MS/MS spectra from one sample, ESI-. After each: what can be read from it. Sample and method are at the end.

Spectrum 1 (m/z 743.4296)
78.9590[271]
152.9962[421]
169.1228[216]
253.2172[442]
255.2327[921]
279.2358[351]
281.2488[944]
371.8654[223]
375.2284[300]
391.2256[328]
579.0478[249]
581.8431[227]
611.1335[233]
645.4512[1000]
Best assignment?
No annotation.

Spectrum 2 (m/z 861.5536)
78.9589[158] O3P-
152.9960[168] C3H6O5P-
223.0010[96] C6H8O7P-
241.0125[367] C6H10O8P-
259.2433[130] C19H31-
279.2332[240] C18H31O2-
280.2357[202]
281.2487[741] C18H33O2-
282.2525[412]
283.2642[464] C18H35O2-
284.2677[155]
303.2332[1000] C20H31O2-
304.2368[768]
765.5305[574] C40H78O11P- loss of C5H4O2
Best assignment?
PI 18:1_18:1, C45H83O13P, [M-H]-; phosphatidylinositol by its class-specific fragments. Chain lengths come from the fragments; sn-positions and double-bond positions are open.

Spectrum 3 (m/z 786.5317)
78.9588[173] O3P-
96.9696[61] H2O4P-
152.9958[405] C3H6O5P-
253.2175[1000] C16H29O2-
255.2331[348] C16H31O2-
277.2172[44] C18H29O2-
279.2329[208] C18H31O2-
281.2484[207] C18H33O2-
283.2644[624] C18H35O2-
419.2571[218] C21H40O6P-
437.2696[72]
688.4944[218] C37H71NO8P- loss of C5H6O2
699.4988[202] C39H72O8P- loss of C3H5NO2
What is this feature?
phosphatidylserine; PS 36:2; C42H78NO10P; [M-H]-. Only the total of carbons and double bonds is known.

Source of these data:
Organism: Homo sapiens
Instrument: Thermo Q Exactive Orbitrap
Sample metadata: strain: LNCaP AI; material: LNCaP AI cells; extract: butanol-methanol (1:1); method: negative polarity, reversed-phase C18; chromatography: Reversed phase; Acquity CSH C18 (100 x 2.1mm, 1.7um)
Study: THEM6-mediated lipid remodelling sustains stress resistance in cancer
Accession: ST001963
